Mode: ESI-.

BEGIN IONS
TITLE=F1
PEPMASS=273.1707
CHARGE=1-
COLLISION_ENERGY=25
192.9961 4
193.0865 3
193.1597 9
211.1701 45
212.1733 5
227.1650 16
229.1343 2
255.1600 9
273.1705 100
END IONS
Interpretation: The ion is C14H25O5-.
Peaks: 273.1705 = C14H25O5- precursor | 255.1600 = C14H23O4- (H2O lost) | 227.1650 = C13H23O3- (CH2O2 lost) | 211.1701 = C13H23O2- (CH2O3 lost) | 193.1597 = C13H21O- (CH4O4 lost) | 193.0865 = C11H13O3- (C3H12O2 lost)

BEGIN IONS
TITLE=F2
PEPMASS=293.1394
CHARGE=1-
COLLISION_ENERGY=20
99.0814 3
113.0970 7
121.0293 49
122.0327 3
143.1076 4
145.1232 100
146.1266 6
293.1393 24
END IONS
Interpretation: Neutral formula C16H22O5 ([M-H]-); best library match Mono(2-ethyl-5-hydroxyhexyl)phthalate, SMILES CCC(CCC(C)O)COC(=O)c1ccccc1C(=O)O. Regioisomers cannot be ruled out by MS2. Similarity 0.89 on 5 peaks.
Peaks: 293.1393 = C16H21O5- precursor | 145.1232 = C8H17O2- (*OCC(CC)CCC(C)O) | 143.1076 = C8H15O2- (*OCC(CC)CCC(C)O) | 121.0293 = C7H5O2- (*c1ccccc1C(=O)O) | 113.0970 = C7H13O- (*C(CC)CCC(C)O) | 99.0814 = C6H11O-

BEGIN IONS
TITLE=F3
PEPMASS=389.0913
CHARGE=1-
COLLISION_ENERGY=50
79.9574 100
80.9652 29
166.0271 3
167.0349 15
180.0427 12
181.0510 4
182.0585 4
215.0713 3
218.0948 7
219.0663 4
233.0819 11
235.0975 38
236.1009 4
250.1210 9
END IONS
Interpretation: Best ion formula, uncertain: C16H21O9S-.
Peaks: 235.0975 = C13H15O4- | 233.0819 = C13H13O4- | 180.0427 = C9H8O4-• | 167.0349 = C8H7O4- | 80.9652 = HO3S-

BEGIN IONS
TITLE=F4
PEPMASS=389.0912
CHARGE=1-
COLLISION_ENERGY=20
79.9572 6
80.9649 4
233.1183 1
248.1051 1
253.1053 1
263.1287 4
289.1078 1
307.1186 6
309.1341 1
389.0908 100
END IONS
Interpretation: C16H21O9S- fits the precursor and fragments; [M-H]- of C16H22O9S. Structure not assigned.
Peaks: 389.0908 = C16H21O9S- precursor | 309.1341 = C16H21O6- (SO3 lost) | 307.1186 = C16H19O6- (H2O3S lost) | 289.1078 = C16H17O5- (H4O4S lost) | 263.1287 = C15H19O4- | 248.1051 = C14H16O4-• | 233.1183 = C14H17O3- | 80.9649 = HO3S-

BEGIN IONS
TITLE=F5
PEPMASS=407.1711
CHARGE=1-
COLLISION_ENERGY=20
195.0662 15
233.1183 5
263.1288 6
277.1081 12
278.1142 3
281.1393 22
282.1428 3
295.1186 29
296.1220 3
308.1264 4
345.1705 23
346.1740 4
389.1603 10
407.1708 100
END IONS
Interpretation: Ion C21H27O8-, likely [M-H]- of C21H28O8; structure open.
Peaks: 407.1708 = C21H27O8- precursor | 389.1603 = C21H25O7- (H2O lost) | 345.1705 = C20H25O5- (CH2O3 lost) | 308.1264 = C16H20O6-• | 295.1186 = C15H19O6- | 281.1393 = C15H21O5- | 277.1081 = C15H17O5- | 263.1288 = C15H19O4- | 233.1183 = C14H17O3- | 195.0662 = C10H11O4-

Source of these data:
Study organism: Homo sapiens
Title: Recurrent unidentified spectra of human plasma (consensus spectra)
